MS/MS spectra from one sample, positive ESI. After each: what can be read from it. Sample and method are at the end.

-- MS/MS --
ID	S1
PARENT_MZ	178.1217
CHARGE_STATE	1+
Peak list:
58.0651: 17 <C3H8N+>
59.0729: 2
88.0210: 3
91.0537: 7 <C7H7+>
119.0485: 42 <C8H7O+>
120.0516: 1
178.1216: 100 <precursor>
Interpretation: The ion is C11H16NO+. It comes off at 5.6 min.

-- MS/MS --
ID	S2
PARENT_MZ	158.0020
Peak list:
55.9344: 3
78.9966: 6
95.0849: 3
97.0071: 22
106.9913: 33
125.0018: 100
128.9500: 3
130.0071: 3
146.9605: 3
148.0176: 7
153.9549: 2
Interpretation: No confident match or formula. It comes off at 5.6 min.

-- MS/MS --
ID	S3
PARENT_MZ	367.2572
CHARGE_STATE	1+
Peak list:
80.9474: 3
90.9761: 16
107.9659: 4
133.1004: 7 <C10H13+>
137.0590: 100 <C8H9O2+>
151.1109: 6 <C10H15O+>
168.1373: 52 <C10H18NO+>
180.1367: 5 <C11H18NO+>
220.9336: 3
304.1886: 11 <C18H26NO3+>
Interpretation: Likely formula C20H31NO4 ([M+NH4]+, ion C20H35N2O4+). It comes off at 5.7 min.

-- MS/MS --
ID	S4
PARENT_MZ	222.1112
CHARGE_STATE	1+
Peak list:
58.0651: 33 <C3H8N+>
59.0729: 2
60.0807: 3 <C3H10N+>
90.9759: 2
91.0537: 9 <C7H7+>
119.0484: 35 <C8H7O+>
135.0432: 7 <C8H7O2+>
163.0379: 19 <C9H7O3+>
163.0742: 3 <C10H11O2+>
178.1215: 38 <C11H16NO+>
199.9950: 2
204.1006: 3 <C12H14NO2+>
204.1373: 3
222.1110: 100 <precursor>
Interpretation: The ion is C12H16NO3+. It comes off at 5.7 min.
Candidates for C12H16NO3 [M]+, with the chance of each: 9% C[N+](C)(C)CC(=O)c1ccc(C(=O)O)cc1 (in silico) | 7% C[N+](C)(C)C(C(=O)O)C(=O)c1ccccc1 (in silico) | 84% not listed

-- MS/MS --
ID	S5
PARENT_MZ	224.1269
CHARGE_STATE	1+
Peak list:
58.0651: 10 <C3H8N+>
60.0807: 6 <C3H10N+>
79.0538: 8 <C6H7+>
89.0591: 2
91.0537: 2 <C7H7+>
93.0693: 22 <C7H9+>
101.9494: 1
119.0486: 2 <C8H7O+>
121.0641: 17 <C8H9O+>
155.9736: 2
165.0537: 40 <C9H9O3+>
200.9712: 2
224.1267: 100 <precursor>
Interpretation: The ion is C12H18NO3+. It comes off at 5.7 min.

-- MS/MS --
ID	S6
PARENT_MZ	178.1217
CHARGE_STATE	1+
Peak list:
58.0651: 17 <C3H8N+>
59.0729: 2
88.0210: 3
91.0537: 7 <C7H7+>
119.0485: 40 <C8H7O+>
120.0516: 1
178.1216: 100 <precursor>
Interpretation: The ion is C11H16NO+. Likely class: Benzene and substituted derivatives. It comes off at 5.7 min.

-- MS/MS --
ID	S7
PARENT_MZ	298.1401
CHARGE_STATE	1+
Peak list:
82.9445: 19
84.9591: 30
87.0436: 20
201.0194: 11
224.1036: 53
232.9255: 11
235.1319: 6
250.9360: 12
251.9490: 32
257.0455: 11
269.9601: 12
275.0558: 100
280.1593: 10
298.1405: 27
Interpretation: No annotation. It comes off at 5.8 min.

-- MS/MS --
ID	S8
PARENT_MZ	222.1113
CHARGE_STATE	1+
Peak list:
58.0651: 31 <C3H8N+>
59.0729: 3
60.0807: 3 <C3H10N+>
91.0537: 8 <C7H7+>
119.0484: 34 <C8H7O+>
135.0432: 8 <C8H7O2+>
163.0379: 19 <C9H7O3+>
163.0742: 3 <C10H11O2+>
178.1216: 38 <C11H16NO+>
199.9954: 2
204.1009: 3 <C12H14NO2+>
204.1376: 4
204.1735: 10
222.1110: 100 <precursor>
Interpretation: The ion is C12H16NO3+. It comes off at 5.8 min.
Candidates for C12H16NO3 [M]+, with the chance of each: 9% C[N+](C)(C)CC(=O)c1ccc(C(=O)O)cc1 (in silico) | 7% C[N+](C)(C)C(C(=O)O)C(=O)c1ccccc1 (in silico) | 84% not listed

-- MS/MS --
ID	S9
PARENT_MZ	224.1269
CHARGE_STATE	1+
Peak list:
58.0651: 9 <C3H8N+>
60.0807: 6 <C3H10N+>
79.0538: 7 <C6H7+>
89.0591: 2
91.0537: 2
93.0694: 22 <C7H9+>
101.9493: 1
119.0486: 2 <C8H7O+>
121.0641: 19 <C8H9O+>
155.9734: 1
165.0537: 42 <C9H9O3+>
200.9714: 2
224.1268: 100 <precursor>
Interpretation: The ion is C12H18NO3+. It comes off at 5.8 min.

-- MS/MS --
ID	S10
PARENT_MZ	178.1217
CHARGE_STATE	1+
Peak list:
58.0651: 16 <C3H8N+>
59.0729: 1
88.0209: 3
91.0536: 7 <C7H7+>
119.0485: 40 <C8H7O+>
120.0519: 1
178.1216: 100 <precursor>
Interpretation: The ion is C11H16NO+. Likely class: Benzene and substituted derivatives. It comes off at 5.8 min.

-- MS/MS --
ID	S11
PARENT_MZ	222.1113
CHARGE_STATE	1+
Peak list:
58.0651: 31 <C3H8N+>
59.0729: 3
60.0807: 3 <C3H10N+>
91.0536: 8 <C7H7+>
119.0484: 34 <C8H7O+>
135.0433: 7 <C8H7O2+>
163.0379: 18 <C9H7O3+>
163.0745: 3 <C10H11O2+>
178.1216: 36 <C11H16NO+>
199.9957: 2
204.1004: 3 <C12H14NO2+>
204.1369: 3
204.1734: 2
222.1111: 100 <precursor>
Interpretation: The ion is C12H16NO3+. It comes off at 5.9 min.
Candidates for C12H16NO3 [M]+, with the chance of each: 9% C[N+](C)(C)CC(=O)c1ccc(C(=O)O)cc1 (in silico) | 7% C[N+](C)(C)C(C(=O)O)C(=O)c1ccccc1 (in silico) | 84% not listed

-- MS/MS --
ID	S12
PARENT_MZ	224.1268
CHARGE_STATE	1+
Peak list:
58.0651: 10 <C3H8N+>
60.0807: 6 <C3H10N+>
79.0538: 7 <C6H7+>
89.0591: 2
91.0537: 2 <C7H7+>
93.0693: 22 <C7H9+>
101.9493: 1
119.0483: 2 <C8H7O+>
121.0640: 18 <C8H9O+>
155.9736: 1
165.0537: 42 <C9H9O3+>
182.9014: 1
200.9712: 1
224.1267: 100 <precursor>
Interpretation: The ion is C12H18NO3+. It comes off at 5.9 min.
Candidates for C12H18NO3 [M]+, with the chance of each: 10% tyrosine betaine, C[N+](C)(C)C(Cc1ccc(O)cc1)C(=O)O | 5% C[N+](C)(C)CC(OC(=O)O)c1ccccc1 (in silico) | 85% not listed

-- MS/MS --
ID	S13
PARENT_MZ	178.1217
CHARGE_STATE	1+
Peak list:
58.0651: 18 <C3H8N+>
59.0729: 1
88.0210: 3
91.0536: 8 <C7H7+>
119.0484: 42 <C8H7O+>
120.0516: 1
178.1216: 100 <precursor>
Interpretation: The ion is C11H16NO+. It comes off at 5.9 min.

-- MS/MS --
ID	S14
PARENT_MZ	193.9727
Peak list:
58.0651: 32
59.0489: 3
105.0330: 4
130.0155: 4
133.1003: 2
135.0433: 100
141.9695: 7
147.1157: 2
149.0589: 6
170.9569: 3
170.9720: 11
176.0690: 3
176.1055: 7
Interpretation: No confident match or formula. It comes off at 6.0 min.

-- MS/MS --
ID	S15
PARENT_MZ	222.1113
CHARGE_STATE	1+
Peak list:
58.0651: 30 <C3H8N+>
59.0730: 4
60.0808: 3 <C3H10N+>
91.0536: 8 <C7H7+>
119.0485: 34 <C8H7O+>
135.0432: 8 <C8H7O2+>
163.0379: 21 <C9H7O3+>
163.0752: 3 <C10H11O2+>
178.1216: 38 <C11H16NO+>
199.9965: 3
204.1017: 3
204.1381: 3
204.1736: 2
222.1118: 100 <precursor>
Interpretation: The ion is C12H16NO3+. It comes off at 6.0 min.
Candidates for C12H16NO3 [M]+, with the chance of each: 9% C[N+](C)(C)CC(=O)c1ccc(C(=O)O)cc1 (in silico) | 7% C[N+](C)(C)C(C(=O)O)C(=O)c1ccccc1 (in silico) | 84% not listed

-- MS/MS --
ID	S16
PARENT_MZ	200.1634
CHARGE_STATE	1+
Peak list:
67.0540: 39 <C5H7+>
69.0695: 19 <C5H9+>
71.0488: 24 <C4H7O+>
81.0694: 100 <C6H9+>
85.0643: 55 <C5H9O+>
95.0849: 95 <C7H11+>
105.0693: 11 <C8H9+>
119.0848: 11 <C9H11+>
121.1005: 11 <C9H13+>
123.1160: 14 <C9H15+>
137.1319: 12 <C10H17+>
147.1160: 52 <C11H15+>
165.1264: 40 <C11H17O+>
183.1369: 23 <C11H19O2+>
Interpretation: The ion is C11H22NO2+. It comes off at 6.0 min.

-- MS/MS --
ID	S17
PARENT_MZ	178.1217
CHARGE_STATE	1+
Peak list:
58.0651: 18 <C3H8N+>
59.0729: 2
88.0210: 3
91.0537: 8 <C7H7+>
119.0485: 42 <C8H7O+>
120.0520: 1
178.1216: 100 <precursor>
Interpretation: The ion is C11H16NO+. Likely class: Benzene and substituted derivatives. It comes off at 6.0 min.

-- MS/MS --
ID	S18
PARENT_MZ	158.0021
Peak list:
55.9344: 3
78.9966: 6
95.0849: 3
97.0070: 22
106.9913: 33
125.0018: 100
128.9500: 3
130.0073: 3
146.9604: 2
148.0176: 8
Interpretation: Unassigned. It comes off at 6.0 min.

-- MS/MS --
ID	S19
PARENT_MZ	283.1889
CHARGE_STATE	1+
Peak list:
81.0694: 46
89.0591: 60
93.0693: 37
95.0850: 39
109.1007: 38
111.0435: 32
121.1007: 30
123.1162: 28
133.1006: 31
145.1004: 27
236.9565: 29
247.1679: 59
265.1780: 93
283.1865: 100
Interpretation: Unassigned. It comes off at 6.1 min.

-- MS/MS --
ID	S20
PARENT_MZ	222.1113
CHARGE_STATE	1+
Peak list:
58.0651: 32 <C3H8N+>
59.0728: 3
60.0807: 3 <C3H10N+>
91.0536: 8 <C7H7+>
119.0485: 37 <C8H7O+>
135.0432: 8 <C8H7O2+>
163.0379: 19 <C9H7O3+>
163.0735: 3 <C10H11O2+>
176.1057: 2 <C11H14NO+>
176.1422: 3
178.1216: 36 <C11H16NO+>
204.1006: 4 <C12H14NO2+>
204.1370: 4
222.1110: 100 <precursor>
Interpretation: The ion is C12H16NO3+. It comes off at 6.1 min.
Candidates for C12H16NO3 [M]+, with the chance of each: 9% C[N+](C)(C)CC(=O)c1ccc(C(=O)O)cc1 (in silico) | 7% C[N+](C)(C)C(C(=O)O)C(=O)c1ccccc1 (in silico) | 84% not listed

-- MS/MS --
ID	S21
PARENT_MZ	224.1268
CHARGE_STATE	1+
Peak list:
58.0651: 9 <C3H8N+>
60.0807: 7 <C3H10N+>
79.0538: 7 <C6H7+>
89.0591: 2
91.0537: 2 <C7H7+>
93.0693: 22 <C7H9+>
95.0485: 1
119.0486: 2 <C8H7O+>
121.0640: 16 <C8H9O+>
155.9734: 1
165.0536: 42 <C9H9O3+>
177.9551: 1
200.9715: 2
224.1267: 100 <precursor>
Interpretation: The ion is C12H18NO3+. It comes off at 6.1 min.

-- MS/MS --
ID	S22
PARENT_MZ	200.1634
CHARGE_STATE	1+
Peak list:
67.0540: 34 <C5H7+>
69.0695: 21 <C5H9+>
71.0488: 23 <C4H7O+>
81.0694: 100 <C6H9+>
85.0643: 51 <C5H9O+>
95.0850: 92 <C7H11+>
119.0848: 14 <C9H11+>
121.1004: 12 <C9H13+>
123.1162: 15 <C9H15+>
128.9500: 15
137.1319: 12 <C10H17+>
147.1160: 51 <C11H15+>
165.1265: 40 <C11H17O+>
183.1370: 19 <C11H19O2+>
Interpretation: The ion is C11H22NO2+. It comes off at 6.1 min.

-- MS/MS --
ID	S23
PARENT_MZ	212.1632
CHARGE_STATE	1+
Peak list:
67.0540: 14 <C5H7+>
69.0696: 27 <C5H9+>
81.0694: 26 <C6H9+>
83.0850: 37 <C6H11+>
93.0694: 21 <C7H9+>
97.0643: 14 <C6H9O+>
107.0849: 17 <C8H11+>
111.0798: 12 <C7H11O+>
121.1006: 12 <C9H13+>
149.1317: 62 <C11H17+>
166.1581: 70 <C11H20N+>
167.1422: 23 <C11H19O+>
184.1687: 17
212.1631: 100 <precursor>
Interpretation: Level 3: related to the [M+H-H2O]+ ion of Dodecanedioic acid, O=C(O)CCCCCCCCCCC(=O)O, with +HN -O (-0.9840 Da). That gives C12H22NO2+. The link is tentative. It comes off at 6.2 min.

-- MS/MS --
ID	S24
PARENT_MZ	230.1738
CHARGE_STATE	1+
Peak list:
69.0695: 4 <C5H9+>
81.0694: 4 <C6H9+>
83.0850: 8 <C6H11+>
93.0694: 4 <C7H9+>
97.0642: 3
107.0849: 4
111.0798: 3
149.1317: 18 <C11H17+>
159.1159: 3
166.1581: 20 <C11H20N+>
167.1421: 9 <C11H19O+>
184.1686: 7 <C11H22NO+>
194.1529: 5 <C12H20NO+>
212.1632: 100 <C12H22NO2+>
Interpretation: Likely formula C12H23NO3 ([M+H]+, ion C12H24NO3+). Likely class: Fatty Acyls. It comes off at 6.2 min.
Candidates for C12H23NO3 [M+H]+, with the chance of each: 21% 12-amino-12-oxododecanoic acid, NC(=O)CCCCCCCCCCC(=O)O (in silico) | 79% not listed

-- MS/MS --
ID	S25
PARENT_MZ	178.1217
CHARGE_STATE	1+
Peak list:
58.0651: 17 <C3H8N+>
59.0729: 1
83.0850: 1
88.0210: 3
91.0536: 7 <C7H7+>
97.1006: 2 <C7H13+>
119.0484: 42 <C8H7O+>
120.0517: 1
125.0954: 1
160.0750: 1
178.1216: 100 <precursor>
Interpretation: The ion is C11H16NO+. It comes off at 6.2 min.

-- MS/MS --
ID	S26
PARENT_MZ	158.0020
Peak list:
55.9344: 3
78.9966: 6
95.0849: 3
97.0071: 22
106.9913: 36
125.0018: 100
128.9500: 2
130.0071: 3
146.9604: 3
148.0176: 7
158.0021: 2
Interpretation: Unassigned. It comes off at 6.2 min.

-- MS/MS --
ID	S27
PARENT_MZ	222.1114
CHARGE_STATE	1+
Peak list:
58.0651: 31 <C3H8N+>
59.0728: 3
60.0806: 4 <C3H10N+>
91.0536: 8 <C7H7+>
119.0485: 33 <C8H7O+>
135.0432: 8 <C8H7O2+>
163.0379: 19 <C9H7O3+>
163.0745: 4 <C10H11O2+>
176.1058: 4 <C11H14NO+>
178.1216: 37 <C11H16NO+>
204.1003: 4 <C12H14NO2+>
204.1370: 4
204.1732: 2
222.1112: 100 <precursor>
Interpretation: The ion is C12H16NO3+. It comes off at 6.2 min.
Candidates for C12H16NO3 [M]+, with the chance of each: 9% C[N+](C)(C)CC(=O)c1ccc(C(=O)O)cc1 (in silico) | 7% C[N+](C)(C)C(C(=O)O)C(=O)c1ccccc1 (in silico) | 84% not listed

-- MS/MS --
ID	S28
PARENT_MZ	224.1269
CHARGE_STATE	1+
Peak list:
58.0651: 10 <C3H8N+>
60.0807: 7 <C3H10N+>
79.0538: 7 <C6H7+>
89.0592: 1
91.0537: 2 <C7H7+>
93.0694: 22 <C7H9+>
101.9494: 1
119.0486: 2 <C8H7O+>
121.0641: 17 <C8H9O+>
155.9737: 2
165.0538: 40 <C9H9O3+>
182.9010: 1
200.9711: 2
224.1268: 100 <precursor>
Interpretation: The ion is C12H18NO3+. It comes off at 6.2 min.

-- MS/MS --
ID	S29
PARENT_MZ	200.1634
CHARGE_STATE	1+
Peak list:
67.0540: 37 <C5H7+>
69.0695: 23 <C5H9+>
71.0488: 23 <C4H7O+>
81.0694: 100 <C6H9+>
85.0643: 51 <C5H9O+>
95.0850: 98 <C7H11+>
128.9500: 54
146.9605: 56
147.1160: 54 <C11H15+>
148.9762: 43
165.1265: 40 <C11H17O+>
176.9581: 19
183.1370: 25 <C11H19O2+>
200.1635: 20 <precursor>
Interpretation: The ion is C11H22NO2+. It comes off at 6.2 min.

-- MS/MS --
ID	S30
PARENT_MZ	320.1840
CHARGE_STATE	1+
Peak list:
100.0751: 2
107.0849: 3
111.0434: 5 <C6H7O2+>
121.1005: 33 <C9H13+>
128.0699: 13 <C6H10NO2+>
137.0590: 100 <C8H9O2+>
149.0953: 4
167.1057: 29 <C10H15O2+>
184.1322: 26 <C10H18NO2+>
320.1840: 2 <precursor>
Interpretation: Likely formula C18H25NO4 ([M+H]+, ion C18H26NO4+). Likely class: Phenols. It comes off at 6.2 min.

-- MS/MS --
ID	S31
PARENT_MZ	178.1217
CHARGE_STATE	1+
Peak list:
58.0651: 18 <C3H8N+>
59.0728: 1
83.0850: 1
88.0210: 3
91.0537: 7 <C7H7+>
97.1005: 1
119.0485: 42 <C8H7O+>
120.0517: 1
160.0745: 1
178.1216: 100 <precursor>
Interpretation: The ion is C11H16NO+. Likely class: Benzene and substituted derivatives. It comes off at 6.3 min.

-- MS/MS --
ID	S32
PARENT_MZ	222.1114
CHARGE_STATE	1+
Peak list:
58.0651: 28 <C3H8N+>
59.0729: 3
60.0807: 4 <C3H10N+>
91.0537: 7 <C7H7+>
119.0485: 32 <C8H7O+>
135.0433: 7 <C8H7O2+>
163.0380: 18 <C9H7O3+>
176.1058: 2 <C11H14NO+>
176.9801: 2
178.1216: 36 <C11H16NO+>
204.1006: 5 <C12H14NO2+>
204.1371: 4
204.1736: 7
222.1112: 100 <precursor>
Interpretation: The ion is C12H16NO3+. It comes off at 6.3 min.
Candidates for C12H16NO3 [M]+, with the chance of each: 9% C[N+](C)(C)CC(=O)c1ccc(C(=O)O)cc1 (in silico) | 7% C[N+](C)(C)C(C(=O)O)C(=O)c1ccccc1 (in silico) | 84% not listed

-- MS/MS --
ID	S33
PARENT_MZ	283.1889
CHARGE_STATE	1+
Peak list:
57.0699: 30 <C4H9+>
81.0695: 33 <C6H9+>
83.0849: 36 <C6H11+>
85.0643: 45 <C5H9O+>
89.0591: 55
93.0693: 28 <C7H9+>
95.0850: 32 <C7H11+>
119.0848: 57 <C9H11+>
121.1006: 26 <C9H13+>
135.1162: 27 <C10H15+>
147.0794: 38 <C10H11O+>
247.1680: 49 <C16H23O2+>
265.1787: 100 <C16H25O3+>
283.1873: 81 <precursor>
Interpretation: The ion is C16H27O4+. It comes off at 6.3 min.

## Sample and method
Method: laboratory 30
Run type: pooled QC
Project: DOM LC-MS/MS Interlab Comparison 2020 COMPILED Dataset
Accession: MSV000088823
